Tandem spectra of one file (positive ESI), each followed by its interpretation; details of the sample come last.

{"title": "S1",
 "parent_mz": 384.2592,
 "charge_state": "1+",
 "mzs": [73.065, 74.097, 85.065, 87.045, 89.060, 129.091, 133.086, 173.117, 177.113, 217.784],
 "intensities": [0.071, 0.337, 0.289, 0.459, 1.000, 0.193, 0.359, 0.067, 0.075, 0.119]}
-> Ion formula C17H38NO8+; adduct and structure open. Class: Organooxygen compounds. Estimated probability 1.00. tR 4.3 min.
Assigned peaks: 73.065 C4H9O+; 85.065 C5H9O+; 87.045 C4H7O2+; 89.060 C4H9O2+; 129.091 C7H13O2+; 133.086 C6H13O3+; 177.113 C8H17O4+

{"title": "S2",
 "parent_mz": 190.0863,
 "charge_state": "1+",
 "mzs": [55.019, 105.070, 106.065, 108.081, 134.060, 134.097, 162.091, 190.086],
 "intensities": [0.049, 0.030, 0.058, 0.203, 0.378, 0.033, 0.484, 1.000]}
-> Ion formula C11H12NO2+; adduct and structure open. Class: Benzene and substituted derivatives. Estimated probability 1.00. tR 4.4 min.
Assigned peaks: 55.019 C3H3O+; 105.070 C8H9+ (loss of C3H3NO2); 106.065 C7H8N+ (loss of C4H4O2); 108.081 C7H10N+ (loss of C4H2O2); 134.060 C8H8NO+ (loss of C3H4O); 134.097 C9H12N+ (loss of C2O2); 162.091 C10H12NO+ (loss of CO); 190.086 precursor

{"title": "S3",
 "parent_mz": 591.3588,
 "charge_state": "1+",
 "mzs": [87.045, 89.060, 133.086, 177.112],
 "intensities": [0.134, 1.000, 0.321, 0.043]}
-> [M+H]+ of C26H54O14. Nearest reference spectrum HO-PEG13-OH, OCCOCCOCCOCCOCCOCCOCCOCCOCCOCCOCCOCCOCCO; the fit is partial, so an isomer is as likely. tR 3.9 min.
Assigned peaks: 87.045 C4H7O2+; 89.060 C4H9O2+; 133.086 C6H13O3+; 177.112 C8H17O4+

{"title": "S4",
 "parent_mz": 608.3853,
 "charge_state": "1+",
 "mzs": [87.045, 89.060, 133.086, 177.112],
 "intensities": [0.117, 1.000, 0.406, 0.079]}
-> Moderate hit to HO-PEG13-OH, OCCOCCOCCOCCOCCOCCOCCOCCOCCOCCOCCOCCOCCO; C26H54O14 as [M+NH4]+. The formula is firmer than the structure. tR 3.9 min.
Assigned peaks: 87.045 C4H7O2+; 89.060 C4H9O2+; 133.086 C6H13O3+; 177.112 C8H17O4+

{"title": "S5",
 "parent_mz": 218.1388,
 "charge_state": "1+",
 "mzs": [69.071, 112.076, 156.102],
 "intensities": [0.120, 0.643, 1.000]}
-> Ion formula C10H20NO4+; adduct and structure open. Estimated probability 1.00. tR 4.1 min.
Assigned peaks: 69.071 C5H9+; 112.076 C6H10NO+; 156.102 C8H14NO2+ (loss of C2H6O2)

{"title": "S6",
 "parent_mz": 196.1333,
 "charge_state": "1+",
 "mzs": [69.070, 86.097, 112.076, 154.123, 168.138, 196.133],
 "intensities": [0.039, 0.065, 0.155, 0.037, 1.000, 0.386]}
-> Ion formula C11H18NO2+; adduct and structure open. Estimated probability 1.00. tR 4.1 min.
Assigned peaks: 86.097 C5H12N+; 112.076 C6H10NO+ (loss of C5H8O); 168.138 C10H18NO+ (loss of CO); 196.133 precursor

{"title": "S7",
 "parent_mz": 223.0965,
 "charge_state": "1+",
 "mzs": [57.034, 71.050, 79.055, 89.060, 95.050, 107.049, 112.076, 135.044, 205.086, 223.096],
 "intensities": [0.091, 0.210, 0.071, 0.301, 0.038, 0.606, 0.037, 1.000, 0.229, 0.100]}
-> Ion C12H15O4+, likely [M+H]+ of C12H14O4; structure open. Estimated probability 0.91. tR 4.0 min.
Assigned peaks: 57.034 C3H5O+; 71.050 C4H7O+; 79.055 C6H7+; 89.060 C4H9O2+; 107.049 C7H7O+; 135.044 C8H7O2+ (loss of C4H8O2); 205.086 C12H13O3+ (loss of H2O); 223.096 precursor

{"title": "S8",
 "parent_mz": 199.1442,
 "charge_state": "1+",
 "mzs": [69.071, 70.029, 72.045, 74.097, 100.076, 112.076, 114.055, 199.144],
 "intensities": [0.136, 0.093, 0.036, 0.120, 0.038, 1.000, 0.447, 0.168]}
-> Ion formula C10H19N2O2+; adduct and structure open. Class: Oxazinanes. Estimated probability 1.00. tR 4.3 min.
Assigned peaks: 69.071 C5H9+; 70.029 C3H4NO+; 74.097 C4H12N+; 112.076 C6H10NO+ (loss of C4H9NO); 114.055 C5H8NO2+ (loss of C5H11N); 199.144 precursor

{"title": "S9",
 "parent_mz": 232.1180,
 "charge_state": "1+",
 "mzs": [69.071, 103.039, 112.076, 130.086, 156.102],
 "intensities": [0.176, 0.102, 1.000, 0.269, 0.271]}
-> Ion C10H18NO5+, likely [M+H]+ of C10H17NO5; structure open. Class: Piperidines. Estimated probability 0.98. tR 4.3 min.
Assigned peaks: 69.071 C5H9+; 103.039 C4H7O3+; 112.076 C6H10NO+; 130.086 C6H12NO2+; 156.102 C8H14NO2+ (loss of C2H4O3)

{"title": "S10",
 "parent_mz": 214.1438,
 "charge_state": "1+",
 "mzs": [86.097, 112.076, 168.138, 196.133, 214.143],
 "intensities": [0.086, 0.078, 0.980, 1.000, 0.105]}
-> Ion C11H20NO3+, likely [M+H]+ of C11H19NO3; structure open. Estimated probability 0.98. tR 4.1 min.
Ranked candidates for C11H19NO3 [M+H]+: 6-oxo-6-piperidin-1-ylhexanoic acid, O=C(O)CCCCC(=O)N1CCCCC1 (in silico) (0.10); not listed (0.90)
Assigned peaks: 86.097 C5H12N+; 112.076 C6H10NO+; 168.138 C10H18NO+ (loss of CH2O2); 196.133 C11H18NO2+ (loss of H2O); 214.143 precursor

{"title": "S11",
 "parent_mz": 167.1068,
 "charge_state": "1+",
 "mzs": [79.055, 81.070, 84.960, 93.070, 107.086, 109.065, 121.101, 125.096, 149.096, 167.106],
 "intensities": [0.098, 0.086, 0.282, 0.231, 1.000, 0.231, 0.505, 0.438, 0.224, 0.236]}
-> Ion formula C10H15O2+; adduct and structure open. Estimated probability 1.00. tR 4.2 min.
Assigned peaks: 79.055 C6H7+ (loss of C4H8O2); 81.070 C6H9+ (loss of C4H6O2); 93.070 C7H9+ (loss of C3H6O2); 107.086 C8H11+ (loss of C2H4O2); 109.065 C7H9O+ (loss of C3H6O); 121.101 C9H13+ (loss of CH2O2); 125.096 C8H13O+ (loss of C2H2O); 149.096 C10H13O+ (loss of H2O); 167.106 precursor

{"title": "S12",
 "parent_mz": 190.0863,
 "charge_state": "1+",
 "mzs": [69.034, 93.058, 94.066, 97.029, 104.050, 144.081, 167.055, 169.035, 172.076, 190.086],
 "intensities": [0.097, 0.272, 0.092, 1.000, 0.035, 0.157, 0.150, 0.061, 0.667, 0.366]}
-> Ion C11H12NO2+, likely [M+H]+ of C11H11NO2; structure open. Estimated probability 0.91. tR 3.9 min.
Ranked candidates for C11H11NO2 [M+H]+: 4-(anilinomethyl)-2H-furan-5-one, O=C1OCC=C1CNc1ccccc1 (0.10); not listed (0.90)
Assigned peaks: 69.034 C4H5O+; 93.058 C6H7N+•; 94.066 C6H8N+ (loss of C5H4O2); 97.029 C5H5O2+ (loss of C6H7N); 144.081 C10H10N+ (loss of CH2O2); 172.076 C11H10NO+ (loss of H2O); 190.086 precursor

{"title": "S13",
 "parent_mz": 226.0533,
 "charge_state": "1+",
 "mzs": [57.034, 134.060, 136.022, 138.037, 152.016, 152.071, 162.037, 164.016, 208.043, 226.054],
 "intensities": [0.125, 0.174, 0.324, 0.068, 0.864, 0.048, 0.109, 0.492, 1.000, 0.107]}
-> Ion C10H12NO3S+, likely [M+H]+ of C10H11NO3S; structure open. Estimated probability 0.98. tR 4.0 min.
Ranked candidates for C10H11NO3S [M+H]+: O=c1sc2ccccc2n1CC(O)CO (in silico) (0.12); not listed (0.88)
Assigned peaks: 57.034 C3H5O+; 134.060 C8H8NO+ (loss of C2H4O2S); 136.022 C7H6NS+ (loss of C3H6O3); 138.037 C7H8NS+ (loss of C3H4O3); 152.016 C7H6NOS+ (loss of C3H6O2); 152.071 C8H10NO2+ (loss of C2H2OS); 162.037 C9H8NS+ (loss of CH2O2 + H2O); 164.016 C8H6NOS+ (loss of C2H6O2); 208.043 C10H10NO2S+ (loss of H2O); 226.054 precursor

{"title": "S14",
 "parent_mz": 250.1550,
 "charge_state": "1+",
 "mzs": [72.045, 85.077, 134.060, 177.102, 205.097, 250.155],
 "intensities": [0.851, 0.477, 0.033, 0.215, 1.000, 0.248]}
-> Ion formula C13H20N3O2+; adduct and structure open. Estimated probability 0.98. tR 3.9 min.
Assigned peaks: 72.045 C3H6NO+; 85.077 C4H9N2+; 177.102 C10H13N2O+ (loss of C3H7NO); 205.097 C11H13N2O2+ (loss of C2H7N); 250.155 precursor

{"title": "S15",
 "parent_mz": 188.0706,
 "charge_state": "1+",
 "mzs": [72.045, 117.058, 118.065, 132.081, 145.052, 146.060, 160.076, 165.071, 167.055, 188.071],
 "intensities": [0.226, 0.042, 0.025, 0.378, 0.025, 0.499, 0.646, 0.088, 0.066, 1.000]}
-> Ion formula C11H10NO2+; adduct and structure open. Possibly formed in the source. Estimated probability 1.00. tR 4.3 min.
Assigned peaks: 72.045 C3H6NO+; 132.081 C9H10N+ (loss of C2O2); 146.060 C9H8NO+ (loss of C2H2O); 160.076 C10H10NO+ (loss of CO); 188.071 precursor

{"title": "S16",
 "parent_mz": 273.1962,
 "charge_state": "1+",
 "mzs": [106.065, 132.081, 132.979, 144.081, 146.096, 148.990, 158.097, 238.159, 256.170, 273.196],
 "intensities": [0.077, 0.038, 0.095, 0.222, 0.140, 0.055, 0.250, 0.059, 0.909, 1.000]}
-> Ion formula C17H25N2O+; adduct and structure open. Estimated probability 0.99. tR 4.3 min.
Assigned peaks: 106.065 C7H8N+; 132.081 C9H10N+; 144.081 C10H10N+; 146.096 C10H12N+; 158.097 C11H12N+; 238.159 C17H20N+ (loss of H2O + NH3); 256.170 C17H22NO+ (loss of NH3); 273.196 precursor

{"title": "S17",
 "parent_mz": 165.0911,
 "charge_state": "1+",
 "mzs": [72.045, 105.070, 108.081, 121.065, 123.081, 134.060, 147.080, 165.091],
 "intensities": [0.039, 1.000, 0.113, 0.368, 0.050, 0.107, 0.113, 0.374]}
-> Ion formula C10H13O2+; adduct and structure open. Estimated probability 1.00. tR 4.0 min.
Assigned peaks: 105.070 C8H9+ (loss of C2H4O2); 121.065 C8H9O+ (loss of C2H4O); 123.081 C8H11O+ (loss of C2H2O); 147.080 C10H11O+ (loss of H2O); 165.091 precursor

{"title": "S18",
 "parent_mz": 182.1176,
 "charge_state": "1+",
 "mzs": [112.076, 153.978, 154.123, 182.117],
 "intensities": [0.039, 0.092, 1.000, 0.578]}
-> Ion formula C10H16NO2+; adduct and structure open. Estimated probability 0.99. tR 3.9 min.
Ranked candidates for C10H17NO3 [M+H-H2O]+: 5-oxo-5-piperidin-1-ylpentanoic acid, O=C(O)CCCC(=O)N1CCCCC1 (in silico) (0.11); not listed (0.89)
Assigned peaks: 154.123 C9H16NO+ (loss of CO); 182.117 precursor

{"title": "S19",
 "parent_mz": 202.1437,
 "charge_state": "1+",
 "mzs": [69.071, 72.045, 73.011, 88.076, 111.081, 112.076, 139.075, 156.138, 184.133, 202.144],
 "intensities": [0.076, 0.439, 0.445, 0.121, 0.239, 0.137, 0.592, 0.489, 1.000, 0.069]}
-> Ion C10H20NO3+, likely [M+H]+ of C10H19NO3; structure open. Estimated probability 0.86. tR 3.9 min.
Ranked candidates for C10H19NO3 [M+H]+: 8-(dimethylamino)-8-oxooctanoic acid, CN(C)C(=O)CCCCCCC(=O)O (in silico) (0.19); not listed (0.81)
Assigned peaks: 69.071 C5H9+; 72.045 C3H6NO+; 88.076 C4H10NO+; 111.081 C7H11O+ (loss of C3H9NO2); 112.076 C6H10NO+ (loss of C4H10O2); 139.075 C8H11O2+ (loss of C2H9NO); 156.138 C9H18NO+ (loss of CH2O2); 184.133 C10H18NO2+ (loss of H2O); 202.144 precursor

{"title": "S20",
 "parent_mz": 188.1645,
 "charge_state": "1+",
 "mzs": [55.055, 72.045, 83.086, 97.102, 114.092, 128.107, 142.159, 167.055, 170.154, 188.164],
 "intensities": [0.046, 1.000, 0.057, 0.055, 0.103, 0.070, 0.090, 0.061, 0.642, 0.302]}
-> Ion C10H22NO2+, likely [M+H]+ of C10H21NO2; structure open. Estimated probability 0.96. tR 3.9 min.
Assigned peaks: 55.055 C4H7+; 72.045 C3H6NO+; 83.086 C6H11+; 97.102 C7H13+ (loss of C3H9NO2); 114.092 C6H12NO+ (loss of C4H10O); 128.107 C7H14NO+ (loss of C3H8O); 142.159 C9H20N+ (loss of CH2O2); 170.154 C10H20NO+ (loss of H2O); 188.164 precursor

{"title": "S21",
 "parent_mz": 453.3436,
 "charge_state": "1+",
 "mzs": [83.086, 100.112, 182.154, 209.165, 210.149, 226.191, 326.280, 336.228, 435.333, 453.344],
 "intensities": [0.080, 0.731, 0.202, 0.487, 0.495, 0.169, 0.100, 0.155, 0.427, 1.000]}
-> Ion formula C24H45N4O4+; adduct and structure open. Estimated probability 1.00. tR 4.1 min.
Assigned peaks: 83.086 C6H11+; 100.112 C6H14N+; 182.154 C11H20NO+; 209.165 C12H21N2O+; 210.149 C12H20NO2+; 226.191 C12H24N3O+; 435.333 C24H43N4O3+ (loss of H2O); 453.344 precursor

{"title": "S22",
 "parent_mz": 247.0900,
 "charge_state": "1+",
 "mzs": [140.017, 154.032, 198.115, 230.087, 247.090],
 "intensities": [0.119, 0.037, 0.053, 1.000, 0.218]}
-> Ion C13H15N2OS+, likely [M+H]+ of C13H14N2OS; structure open. Estimated probability 0.94. tR 4.2 min.
Assigned peaks: 140.017 C6H6NOS+; 230.087 C13H14N2S+•; 247.090 precursor

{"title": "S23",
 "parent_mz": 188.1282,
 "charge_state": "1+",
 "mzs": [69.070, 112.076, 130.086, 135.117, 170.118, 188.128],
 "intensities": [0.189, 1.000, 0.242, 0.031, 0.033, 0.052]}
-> Ion C9H18NO3+, likely [M+H]+ of C9H17NO3; structure open. Estimated probability 0.96. tR 4.3 min.
Assigned peaks: 69.070 C5H9+; 112.076 C6H10NO+ (loss of C3H8O2); 130.086 C6H12NO2+ (loss of C3H6O); 188.128 precursor

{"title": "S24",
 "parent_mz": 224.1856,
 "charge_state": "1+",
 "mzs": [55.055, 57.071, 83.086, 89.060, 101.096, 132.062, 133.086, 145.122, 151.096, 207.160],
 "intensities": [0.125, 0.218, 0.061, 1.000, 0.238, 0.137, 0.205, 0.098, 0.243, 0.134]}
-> [M+NH4]+ of C10H22O4: Triethylene glycol monobutyl ether, CCCCOCCOCCOCCO. Class: Organooxygen compounds. Estimated probability 0.96. tR 4.4 min.
Ranked candidates for C10H22O4 [M+NH4]+: Triethylene glycol monobutyl ether, CCCCOCCOCCOCCO (0.96); not listed (0.04)
Assigned peaks: 55.055 C4H7+; 57.071 C4H9+ from *CCCC; 83.086 C6H11+; 89.060 C4H9O2+ from *CCOCCO; 101.096 C6H13O+ from *CCOCCCC; 145.122 C8H17O2+ from *CCOCCOCCCC; 151.096 C6H15O4+ from *OCCOCCOCCO; 207.160 C10H23O4+ (loss of NH3)

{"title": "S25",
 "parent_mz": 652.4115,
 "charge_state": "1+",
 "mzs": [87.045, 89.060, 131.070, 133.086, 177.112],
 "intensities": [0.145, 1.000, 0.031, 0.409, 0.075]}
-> Tentative: HO-PEG14-OH (C28H58O15, [M+NH4]+), OCCOCCOCCOCCOCCOCCOCCOCCOCCOCCOCCOCCOCCOCCO, or a close isomer. tR 4.0 min.
Assigned peaks: 87.045 C4H7O2+; 89.060 C4H9O2+; 131.070 C6H11O3+; 133.086 C6H13O3+; 177.112 C8H17O4+

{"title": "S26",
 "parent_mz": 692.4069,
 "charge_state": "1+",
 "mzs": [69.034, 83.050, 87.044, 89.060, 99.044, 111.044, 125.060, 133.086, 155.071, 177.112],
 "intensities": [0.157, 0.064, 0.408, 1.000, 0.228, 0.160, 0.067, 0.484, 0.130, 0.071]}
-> Ion C30H62NO16+, likely [M+NH4]+ of C30H58O16; structure open. Estimated probability 0.97. tR 4.0 min.
Assigned peaks: 69.034 C4H5O+; 83.050 C5H7O+; 87.044 C4H7O2+; 89.060 C4H9O2+; 99.044 C5H7O2+; 111.044 C6H7O2+; 125.060 C7H9O2+; 133.086 C6H13O3+; 155.071 C8H11O3+; 177.112 C8H17O4+

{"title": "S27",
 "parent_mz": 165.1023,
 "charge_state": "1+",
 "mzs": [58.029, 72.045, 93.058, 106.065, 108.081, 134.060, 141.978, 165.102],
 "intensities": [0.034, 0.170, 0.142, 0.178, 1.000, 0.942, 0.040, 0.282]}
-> Ion C9H13N2O+, likely [M+H]+ of C9H12N2O; structure open. Estimated probability 0.96. tR 3.9 min.
Ranked candidates for C9H12N2O [M+H]+: 1,3-dimethyl-1-phenylurea, CNC(=O)N(C)c1ccccc1 (0.24); not listed (0.76)
Assigned peaks: 72.045 C3H6NO+ (loss of C6H7N); 93.058 C6H7N+•; 106.065 C7H8N+ (loss of C2H5NO); 108.081 C7H10N+ (loss of C2H3NO); 134.060 C8H8NO+ (loss of CH5N); 165.102 precursor

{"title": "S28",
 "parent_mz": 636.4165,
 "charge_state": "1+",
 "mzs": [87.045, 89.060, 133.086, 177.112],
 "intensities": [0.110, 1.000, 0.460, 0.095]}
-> Ion C28H62NO14+, likely [M+NH4]+ of C28H58O14; structure open. Estimated probability 0.94. tR 3.9 min.
Ranked candidates for C28H58O14 [M+NH4]+: CCOCCOCCOCCOCCOCCOCCOCCOCCOCCOCCOCCOCCOCCO (0.19); OCCOCCOCCOCCOCCOCCOCCCCOCCOCCOCCOCCOCCOCCO (in silico) (0.13); not listed (0.68)
Assigned peaks: 87.045 C4H7O2+; 89.060 C4H9O2+; 133.086 C6H13O3+; 177.112 C8H17O4+

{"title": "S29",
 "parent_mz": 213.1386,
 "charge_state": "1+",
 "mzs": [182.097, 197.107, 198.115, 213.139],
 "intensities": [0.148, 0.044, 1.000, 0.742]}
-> Ion C14H17N2+, likely [M+H]+ of C14H16N2; structure open. Estimated probability 0.98. tR 4.4 min.
Assigned peaks: 182.097 C13H12N+ (loss of CH5N); 198.115 C13H14N2+•; 213.139 precursor

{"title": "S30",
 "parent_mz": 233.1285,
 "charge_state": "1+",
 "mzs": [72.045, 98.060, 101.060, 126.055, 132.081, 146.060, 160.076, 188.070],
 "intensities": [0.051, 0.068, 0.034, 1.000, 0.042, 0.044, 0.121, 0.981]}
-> Ion C13H17N2O2+, likely [M+H]+ of C13H16N2O2; structure open. Class: Benzene and substituted derivatives. Estimated probability 0.94. tR 4.3 min.
Ranked candidates for C13H16N2O2 [M+H]+: Cc1ccc(NC(=O)C=CC(=O)N(C)C)cc1 (in silico) (0.10); not listed (0.90)
Assigned peaks: 72.045 C3H6NO+; 98.060 C5H8NO+; 126.055 C6H8NO2+; 132.081 C9H10N+; 146.060 C9H8NO+ (loss of C4H9NO); 160.076 C10H10NO+ (loss of C3H7NO); 188.070 C11H10NO2+ (loss of C2H7N)

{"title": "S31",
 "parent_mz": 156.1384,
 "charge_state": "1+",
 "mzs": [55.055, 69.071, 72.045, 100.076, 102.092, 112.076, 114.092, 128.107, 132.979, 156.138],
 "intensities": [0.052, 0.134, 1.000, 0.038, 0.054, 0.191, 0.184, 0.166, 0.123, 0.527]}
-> Ion formula C9H18NO+; adduct and structure open. Possibly formed in the source. Estimated probability 0.99. tR 4.1 min.
Assigned peaks: 55.055 C4H7+; 69.071 C5H9+ (loss of C4H9NO); 72.045 C3H6NO+ (loss of C6H12); 102.092 C5H12NO+ (loss of C4H6); 112.076 C6H10NO+ (loss of C3H8); 114.092 C6H12NO+ (loss of C3H6); 128.107 C7H14NO+ (loss of C2H4); 156.138 precursor

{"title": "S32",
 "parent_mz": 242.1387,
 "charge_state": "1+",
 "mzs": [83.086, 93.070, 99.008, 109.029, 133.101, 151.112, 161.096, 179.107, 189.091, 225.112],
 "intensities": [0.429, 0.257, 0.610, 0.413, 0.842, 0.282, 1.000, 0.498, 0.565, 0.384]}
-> Ion formula C12H20NO4+; adduct and structure open. Estimated probability 0.99. tR 4.3 min.
Assigned peaks: 83.086 C6H11+; 93.070 C7H9+; 99.008 C4H3O3+; 109.029 C6H5O2+; 133.101 C10H13+; 151.112 C10H15O+ (loss of C2H5NO3); 161.096 C11H13O+ (loss of CH7NO3); 179.107 C11H15O2+ (loss of CH5NO2); 189.091 C12H13O2+ (loss of 2 H2O + NH3); 225.112 C12H17O4+ (loss of NH3)

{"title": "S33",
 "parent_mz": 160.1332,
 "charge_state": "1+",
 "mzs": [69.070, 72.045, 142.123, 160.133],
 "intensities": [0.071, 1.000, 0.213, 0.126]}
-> Ion formula C8H18NO2+; adduct and structure open. Estimated probability 1.00. tR 3.8 min.
Assigned peaks: 69.070 C5H9+ (loss of C3H9NO2); 72.045 C3H6NO+ (loss of C5H12O); 142.123 C8H16NO+ (loss of H2O); 160.133 precursor

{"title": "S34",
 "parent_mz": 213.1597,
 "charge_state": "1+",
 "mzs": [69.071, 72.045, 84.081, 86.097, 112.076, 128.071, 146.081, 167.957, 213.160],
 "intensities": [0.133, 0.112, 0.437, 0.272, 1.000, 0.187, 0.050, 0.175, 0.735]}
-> Ion formula C11H21N2O2+; adduct and structure open. Estimated probability 1.00. tR 4.3 min.
Assigned peaks: 69.071 C5H9+; 72.045 C3H6NO+; 84.081 C5H10N+; 86.097 C5H12N+; 112.076 C6H10NO+; 128.071 C6H10NO2+ (loss of C5H11N); 213.160 precursor

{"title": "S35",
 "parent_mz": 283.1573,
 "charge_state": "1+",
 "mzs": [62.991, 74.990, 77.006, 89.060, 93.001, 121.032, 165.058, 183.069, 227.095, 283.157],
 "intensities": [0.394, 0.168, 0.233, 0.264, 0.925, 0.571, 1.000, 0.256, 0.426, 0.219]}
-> Ion C12H27O5S+, likely [M+H]+ of C12H26O5S; structure open. Estimated probability 0.91. tR 4.0 min.
Ranked candidates for C12H26O5S [M+H]+: CCCCOCCOCCOCCS(=O)(=O)CC (in silico) (0.13); not listed (0.87)
Assigned peaks: 62.991 CH3OS+; 74.990 C2H3OS+; 77.006 C2H5OS+; 89.060 C4H9O2+; 93.001 C2H5O2S+; 121.032 C4H9O2S+; 165.058 C6H13O3S+; 183.069 C6H15O4S+; 227.095 C8H19O5S+ (loss of C4H8); 283.157 precursor

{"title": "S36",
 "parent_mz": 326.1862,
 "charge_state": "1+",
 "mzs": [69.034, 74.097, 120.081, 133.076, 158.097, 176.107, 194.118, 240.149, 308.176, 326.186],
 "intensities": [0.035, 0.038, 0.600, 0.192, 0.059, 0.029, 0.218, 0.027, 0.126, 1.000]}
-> Ion C19H24N3O2+, likely [M+H]+ of C19H23N3O2; structure open. Class: Benzene and substituted derivatives. Estimated probability 0.95. tR 4.2 min.
Assigned peaks: 69.034 C4H5O+; 74.097 C4H12N+; 120.081 C8H10N+; 133.076 C8H9N2+; 158.097 C11H12N+; 176.107 C11H14NO+; 194.118 C11H16NO2+; 240.149 C15H18N3+ (loss of C4H6O2); 326.186 precursor

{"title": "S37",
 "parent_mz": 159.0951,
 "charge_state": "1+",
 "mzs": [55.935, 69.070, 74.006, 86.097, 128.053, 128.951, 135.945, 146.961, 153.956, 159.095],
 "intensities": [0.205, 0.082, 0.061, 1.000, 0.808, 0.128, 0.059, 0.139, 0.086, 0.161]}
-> Ion C7H15N2S+, likely [M+H]+ of C7H14N2S; structure open. Estimated probability 0.99. tR 3.9 min.
Ranked candidates for C7H14N2S [M+H]+: N-methylpiperidine-1-carbothioamide, CNC(=S)N1CCCCC1 (0.46); not listed (0.54)
Assigned peaks: 69.070 C5H9+ (loss of C2H6N2S); 74.006 C2H4NS+ (loss of C5H11N); 86.097 C5H12N+ (loss of C2H3NS); 128.053 C6H10NS+ (loss of CH5N); 159.095 precursor

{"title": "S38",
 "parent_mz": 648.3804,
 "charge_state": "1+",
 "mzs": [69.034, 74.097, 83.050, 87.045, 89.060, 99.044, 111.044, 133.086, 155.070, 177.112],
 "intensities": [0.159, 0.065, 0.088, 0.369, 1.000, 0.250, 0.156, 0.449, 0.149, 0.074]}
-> Ion C28H58NO15+, likely [M+NH4]+ of C28H54O15; structure open. Estimated probability 0.95. tR 3.9 min.
Ranked candidates for C28H54O15 [M+NH4]+: OCCOCCOCCOCCOCCOCCOC1COC2C(OCCOCCOCCOCCOCCO)COC12 (in silico) (0.14); not listed (0.86)
Assigned peaks: 69.034 C4H5O+; 83.050 C5H7O+; 87.045 C4H7O2+; 89.060 C4H9O2+; 99.044 C5H7O2+; 111.044 C6H7O2+; 133.086 C6H13O3+; 155.070 C8H11O3+; 177.112 C8H17O4+

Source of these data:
Mass spectrometer: Q Exactive HF
Preparation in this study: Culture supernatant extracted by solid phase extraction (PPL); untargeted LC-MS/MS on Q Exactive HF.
Extract: solid phase extraction (PPL)
Material: culture supernatant
Dataset: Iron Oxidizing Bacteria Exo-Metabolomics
Keywords: Non-targeted Metabolomics, Iron Oxidizing Bacteria, Exo-Metabolome
Repository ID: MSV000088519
